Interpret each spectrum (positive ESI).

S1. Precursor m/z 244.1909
strong (>30%): 55.054 [C4H7+] 69.070 [C5H9+] 83.085 [C6H11+] 81.070 [C6H9+]
medium (5-30%): 97.101 [C7H13+] 95.085 [C7H11+] 107.085 [C8H11+] 57.070 [C4H9+] 93.070 [C7H9+] 67.054 [C5H7+]
Assignment: Ion formula C13H26NO3+; adduct and structure open. Estimated probability 1.00. tR 15.4 min.

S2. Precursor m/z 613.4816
strong (>30%): 81.070 [C6H9+] 95.085 [C7H11+] 121.101 [C9H13+] 145.101 [C11H13+] 119.085 [C9H11+] 109.101 [C8H13+] 133.101 [C10H13+] 93.070 [C7H9+] 147.117 [C11H15+] 105.070 [C8H9+]
Assignment: Ion C39H65O5+, likely [M+H]+ of C39H64O5; structure open. Likely class: Glycerolipids. Estimated probability 0.93. tR 16.8 min.

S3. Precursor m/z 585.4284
strong (>30%): 145.101 [C11H13+] 119.085 [C9H11+] 121.101 [C9H13+] 133.101 [C10H13+] 93.070 [C7H9+] 157.101 [C12H13+] 167.107 105.070 [C8H9+] 107.085 [C8H11+] 159.117 [C12H15+]
Assignment: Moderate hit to Antheraxanthin, CC(C=CC=C(C)C=CC1=C(C)CC(O)CC1(C)C)=CC=CC=C(C)C=CC=C(C)C=CC12OC1(C)CC(O)CC2(C)C; C40H56O3 as [M+H]+. The formula is firmer than the structure. tR 16.0 min.

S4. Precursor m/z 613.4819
strong (>30%): 81.070 [C6H9+] 95.085 [C7H11+] 109.101 [C8H13+] 121.101 [C9H13+] 93.070 [C7H9+] 133.101 [C10H13+] 147.117 [C11H15+] 261.221 [C18H29O+] 135.117 [C10H15+] 107.085 [C8H11+]
Assignment: Ion C39H65O5+, likely [M+H]+ of C39H64O5; structure open. Likely class: Glycerolipids. Estimated probability 0.95. tR 17.3 min.

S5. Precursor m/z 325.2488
strong (>30%): 154.123 [C9H16NO+]
medium (5-30%): 171.149 [C9H19N2O+] 109.101 [C8H13+] 67.054 [C5H7+]
weak (<5%): 119.086 69.070 137.096 284.296 95.086 81.070
Assignment: Ion C18H33N2O3+, likely [M+H]+ of C18H32N2O3; structure open. Estimated probability 0.86. tR 16.4 min.

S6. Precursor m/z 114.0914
strong (>30%): 114.091 [C6H12NO+ (precursor)] 79.054 [C6H7+ (loss of H2O + NH3)] 69.070 [C5H9+ (loss of CH3NO)] 55.054 [C4H7+ (loss of C2H5NO)] 96.080 [C6H10N+ (loss of H2O)]
medium (5-30%): 63.927 91.000 104.954 58.065 [C3H8N+ (loss of C3H4O)] 67.054 [C5H7+ (loss of CH5NO)]
Assignment: Ion formula C6H12NO+; adduct and structure open. Estimated probability 1.00. tR 14.5 min.

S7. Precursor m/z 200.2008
strong (>30%): 81.070 [C6H9+] 95.085 [C7H11+] 67.054 [C5H7+] 57.070 [C4H9+] 88.075 [C4H10NO+] 55.054 [C4H7+]
medium (5-30%): 69.070 [C5H9+] 76.933 117.959 102.091 [C5H12NO+ (loss of C7H14)]
Assignment: Ion C12H26NO+, likely [M+H]+ of C12H25NO; structure open. Estimated probability 0.94. tR 14.5 min.
Possible structures for C12H25NO [M+H]+ (probability): Dodecanamide, CCCCCCCCCCCC(N)=O: 0.21; something else: 0.79

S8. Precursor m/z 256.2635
strong (>30%): 88.075 [C4H10NO+] 57.070 [C4H9+] 102.091 [C5H12NO+] 256.264 [C16H34NO+ (precursor)]
medium (5-30%): 74.060 [C3H8NO+] 116.107 [C6H14NO+] 71.085 [C5H11+] 55.054 [C4H7+] 69.070 [C5H9+] 60.044
Assignment: Level 2: Palmitamide | C16H33NO | [M+H]+ | CCCCCCCCCCCCCCCC(N)=O Chain, branch and double-bond positions are not determined. (Lipids and lipid-like molecules > Fatty Acyls). tR 15.2 min.

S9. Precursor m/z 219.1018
strong (>30%): 145.065 [C10H9O+ (loss of C3H6O2)] 173.060 [C11H9O2+ (loss of C2H6O)]
medium (5-30%): 117.070 [C9H9+]
weak (<5%): 119.049 [C8H7O+] 115.054 [C9H7+] 57.070
Assignment: Ion formula C13H15O3+; adduct and structure open. Estimated probability 0.97. tR 14.5 min.

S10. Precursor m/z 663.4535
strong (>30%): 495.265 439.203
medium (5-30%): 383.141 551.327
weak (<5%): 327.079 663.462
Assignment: No confident match or formula. tR 17.2 min.

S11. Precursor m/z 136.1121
strong (>30%): 136.112 [C9H14N+ (precursor)] 121.089 [C8H11N+•]
medium (5-30%): 67.054 [C5H7+ (loss of C4H7N)] 109.076 109.010
weak (<5%): 119.035 91.054 [C7H7+ (loss of C2H7N)] 80.057 55.018 120.081 [C8H10N+ (loss of CH4)]
Assignment: Ion formula C9H14N+; adduct and structure open. Estimated probability 1.00. tR 15.3 min.

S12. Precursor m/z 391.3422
strong (>30%): 89.060
medium (5-30%): 133.087 149.024 170.119 107.086 [C8H11+] 81.070 [C6H9+] 223.851 223.824 95.086 [C7H11+] 261.897
Assignment: Ion formula C22H47O5+; adduct and structure open. This ion alone may not settle the call. Estimated probability 0.91. tR 16.1 min.

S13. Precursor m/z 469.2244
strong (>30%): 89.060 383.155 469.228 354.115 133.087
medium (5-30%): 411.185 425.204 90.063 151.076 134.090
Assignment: Unassigned. tR 14.6 min.

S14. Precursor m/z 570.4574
strong (>30%): 89.059 [C4H9O2+] 133.085 [C6H13O3+]
medium (5-30%): 283.263 [C18H35O2+] 177.112 [C8H17O4+]
weak (<5%): 87.044 [C4H7O2+]
Assignment: Ion C29H64NO9+, likely [M+NH4]+ of C29H60O9; structure open. Estimated probability 0.93. tR 15.2 min.
Possible structures for C29H60O9 [M+NH4]+ (probability): CCCCCCCCCCCC(C)OCCOCCOCCOCCOCCOCCOCCOCCO: 0.26; CCCCCCCCCCCCCOCCOCCOCCOCCOCCOCCOCCOCCO: 0.14; CCCCCCCCCCC(CC)OCCOCCOCCOCCOCCOCCOCCOCCO (in silico): 0.04; CCCCCCC(CCCCCC)OCCOCCOCCOCCOCCOCCOCCOCCO (in silico): 0.03; something else: 0.53

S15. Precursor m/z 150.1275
strong (>30%): 150.128 [C10H16N+ (precursor)] 135.104 [C9H13N+•]
medium (5-30%): 121.088 [C8H11N+•]
weak (<5%): 107.073 134.095 [C9H12N+ (loss of CH4)] 93.057 120.081 91.054
Assignment: Ion formula C10H16N+; adduct and structure open. Estimated probability 1.00. tR 17.0 min.

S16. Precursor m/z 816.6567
strong (>30%): 262.253 [C18H32N+] 280.264 [C18H34NO+] 298.274 [C18H36NO2+] 636.590 [C40H78NO4+]
medium (5-30%): 618.580 [C40H76NO3+] 263.237 [C18H31O+] 245.226 [C18H29+] 95.085 [C7H11+] 356.353 250.253 [C17H32N+]
Assignment: Lipid HexCer 40:1;O4 (C46H89NO10, [M+H]+); chains and positions are not fixed. Estimated probability 0.91. tR 16.3 min.

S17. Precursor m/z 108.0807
strong (>30%): 108.081 [C7H10N+ (precursor)]
medium (5-30%): 67.054 [C5H7+ (loss of C2H3N)] 65.038 [C5H5+ (loss of C2H5N)] 93.057 [C6H7N+•]
weak (<5%): 92.049 [C6H6N+ (loss of CH4)] 80.049 [C5H6N+ (loss of C2H4)] 79.054 [C6H7+ (loss of CH3N)] 80.058 91.054 53.039
Assignment: Ion formula C7H10N+; adduct and structure open. Likely class: Pyridines and derivatives. Estimated probability 1.00. tR 16.1 min.

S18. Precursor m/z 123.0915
strong (>30%): 123.091 [C7H11N2+ (precursor)]
medium (5-30%): 82.065 [C5H8N+ (loss of C2H3N)] 80.057
weak (<5%): 67.041 55.054 [C4H7+ (loss of C3H4N2)] 79.054 81.070 108.068 80.049 [C5H6N+ (loss of C2H5N)] 65.038
Assignment: [M+H]+ of C7H10N2. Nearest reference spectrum 2,3,5-Trimethylpyrazine, Cc1cnc(C)c(C)n1; the fit is partial, so an isomer is as likely. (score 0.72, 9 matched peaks). tR 16.5 min.

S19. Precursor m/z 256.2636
strong (>30%): 88.075 [C4H10NO+] 57.070 [C4H9+] 102.091 [C5H12NO+] 256.264 [C16H34NO+ (precursor)]
medium (5-30%): 74.060 [C3H8NO+] 116.107 [C6H14NO+] 71.085 [C5H11+] 55.054 [C4H7+] 69.069 [C5H9+] 130.122 [C7H16NO+]
Assignment: [M+H]+ of Palmitamide (C16H33NO); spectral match. CCCCCCCCCCCCCCCC(N)=O Lipid shorthand: FA 16:0 amide. Chain isomers are possible. tR 14.6 min.

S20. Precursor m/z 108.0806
strong (>30%): 108.081 [C7H10N+ (precursor)]
medium (5-30%): 67.054 [C5H7+ (loss of C2H3N)] 65.038 [C5H5+ (loss of C2H5N)] 93.057 [C6H7N+•]
weak (<5%): 92.049 [C6H6N+ (loss of CH4)] 79.054 [C6H7+ (loss of CH3N)] 80.049 [C5H6N+ (loss of C2H4)] 81.070 92.055
Assignment: Ion formula C7H10N+; adduct and structure open. Likely class: Pyridines and derivatives. Estimated probability 1.00. tR 16.7 min.

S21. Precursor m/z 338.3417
strong (>30%): 69.070 [C5H9+] 83.085 [C6H11+] 97.101 [C7H13+] 81.070 [C6H9+] 95.085 [C7H11+] 135.117 [C10H15+] 67.054 [C5H7+]
medium (5-30%): 121.101 [C9H13+] 93.070 [C7H9+] 107.085 [C8H11+]
Assignment: C22H43NO, seen as [M+H]+: FA 22:1 amide. Belongs to fatty acid amide. tR 15.5 min.

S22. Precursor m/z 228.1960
strong (>30%): 95.086 [C7H11+] 67.054 [C5H7+] 81.070 [C6H9+] 55.054 [C4H7+] 109.102 [C8H13+]
medium (5-30%): 69.070 [C5H9+] 83.086 [C6H11+] 119.976 79.054 [C6H7+] 93.070 [C7H9+]
Assignment: Ion formula C13H26NO2+; adduct and structure open. Estimated probability 1.00. tR 15.4 min.

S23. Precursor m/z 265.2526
strong (>30%): 55.054 [C4H7+] 69.070 [C5H9+] 95.085 [C7H11+] 83.085 [C6H11+] 81.070 [C6H9+] 67.054 [C5H7+] 97.101 [C7H13+]
medium (5-30%): 93.070 [C7H9+] 109.101 [C8H13+] 121.101 [C9H13+]
Assignment: C18H34O2, seen as [M+H-H2O]+: FA 18:1. Compound class: fatty acid. tR 14.9 min.

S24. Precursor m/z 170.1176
strong (>30%): 79.054 [C6H7+ (loss of C3H9NO2)] 55.054 [C4H7+] 93.070 [C7H9+ (loss of C2H7NO2)] 67.054 [C5H7+] 81.070 [C6H9+ (loss of C3H7NO2)]
medium (5-30%): 91.054 [C7H7+ (loss of C2H9NO2)] 55.018 [C3H3O+] 107.085 [C8H11+ (loss of CH5NO2)] 93.057 [C6H7N+•] 57.033 [C3H5O+]
Assignment: Ion formula C9H16NO2+; adduct and structure open. Estimated probability 0.99. tR 14.5 min.

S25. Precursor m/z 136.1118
strong (>30%): 136.112 [C9H14N+ (precursor)] 121.088 [C8H11N+•]
medium (5-30%): 67.054 [C5H7+ (loss of C4H7N)]
weak (<5%): 91.054 [C7H7+ (loss of C2H7N)] 120.081 [C8H10N+ (loss of CH4)] 93.070 [C7H9+ (loss of C2H5N)] 55.054 [C4H7+ (loss of C5H7N)] 93.057 107.073 109.076
Assignment: Ion formula C9H14N+; adduct and structure open. Estimated probability 1.00. tR 16.7 min.

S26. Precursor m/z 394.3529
strong (>30%): 89.059 133.086
medium (5-30%): 195.123 [C8H19O5+] 151.096 [C6H15O4+]
weak (<5%): 107.070 [C4H11O3+] 177.113 71.085 87.044
Assignment: Ion C21H48NO5+, likely [M+NH4]+ of C21H44O5; structure open. Likely class: Organooxygen compounds. Estimated probability 0.97. tR 15.6 min.
Possible structures for C21H44O5 [M+NH4]+ (probability): 2-[2-[2-(2-tridecoxyethoxy)ethoxy]ethoxy]ethanol, CCCCCCCCCCCCCOCCOCCOCCOCCO: 0.13; 2-[2-[2-(2-tridecan-7-yloxyethoxy)ethoxy]ethoxy]ethanol, CCCCCCC(CCCCCC)OCCOCCOCCOCCO: 0.06; CCCCCCCCCCCC(C)OCCOCCOCCOCCO (in silico): 0.04; something else: 0.77

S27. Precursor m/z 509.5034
strong (>30%): 254.248 [C16H32NO+] 282.280
medium (5-30%): 253.264 [C16H33N2+] 281.296 271.275 299.306 226.217 [C14H28NO+] 310.311
Assignment: Ion C32H65N2O2+, likely [M+H]+ of C32H64N2O2; structure open. Likely class: Fatty Acyls. Estimated probability 0.94. tR 17.0 min.
Possible structures for C32H64N2O2 [M+H]+ (probability): N-[2-(tetradecanoylamino)ethyl]hexadecanamide, CCCCCCCCCCCCCCCC(=O)NCCNC(=O)CCCCCCCCCCCCC: 0.50; something else: 0.50

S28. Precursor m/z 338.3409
strong (>30%): 69.070 [C5H9+] 83.085 [C6H11+] 97.101 [C7H13+] 81.070 [C6H9+] 95.085 [C7H11+] 67.054 [C5H7+] 135.117 [C10H15+] 121.101 [C9H13+]
medium (5-30%): 109.101 [C8H13+] 100.076 [C5H10NO+]
Assignment: FA 22:1 amide, C22H43NO, [M+H]+ (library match). (fatty acid amide). tR 16.8 min.

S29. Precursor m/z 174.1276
strong (>30%): 132.081 [C9H10N+ (loss of C3H6)] 118.065 [C8H8N+ (loss of C4H8)] 174.128 [C12H16N+ (precursor)] 144.081 [C10H10N+ (loss of C2H6)]
medium (5-30%): 145.088 [C10H11N+•] 106.065 [C7H8N+ (loss of C5H8)] 159.104 [C11H13N+•] 91.054 [C7H7+ (loss of C5H9N)] 158.096 [C11H12N+ (loss of CH4)] 117.057 [C8H7N+•]
Assignment: 2,2,4-Trimethyl-1,2-dihydroquinoline, C12H15N, [M+H]+, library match (level 2). SMILES CC1=CC(C)(C)Nc2ccccc21. (Quinolines and derivatives). tR 17.1 min.

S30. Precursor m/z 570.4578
strong (>30%): 89.059 [C4H9O2+] 133.086 [C6H13O3+]
medium (5-30%): 90.063 134.089 177.113 [C8H17O4+]
weak (<5%): 87.044 [C4H7O2+] 135.979 264.885 469.103
Assignment: Ion C29H64NO9+, likely [M+NH4]+ of C29H60O9; structure open. Likely class: Organooxygen compounds. Estimated probability 0.94. tR 16.3 min.
Possible structures for C29H60O9 [M+NH4]+ (probability): CCCCCCCCCCCC(C)OCCOCCOCCOCCOCCOCCOCCOCCO: 0.26; CCCCCCCCCCCCCOCCOCCOCCOCCOCCOCCOCCOCCO: 0.14; CCCCCCCCCCC(CC)OCCOCCOCCOCCOCCOCCOCCOCCO (in silico): 0.04; CCCCCCC(CCCCCC)OCCOCCOCCOCCOCCOCCOCCOCCO (in silico): 0.03; something else: 0.53

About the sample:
Organism or sample type: Piper
Mass spectrometer: Orbitrap ID-X
Preparation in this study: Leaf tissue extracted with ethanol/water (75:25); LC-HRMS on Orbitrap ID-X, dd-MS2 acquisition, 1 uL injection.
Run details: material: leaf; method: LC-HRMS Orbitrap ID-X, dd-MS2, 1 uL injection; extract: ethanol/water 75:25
Study: Piper Plants LC-HRMS Screening
MassIVE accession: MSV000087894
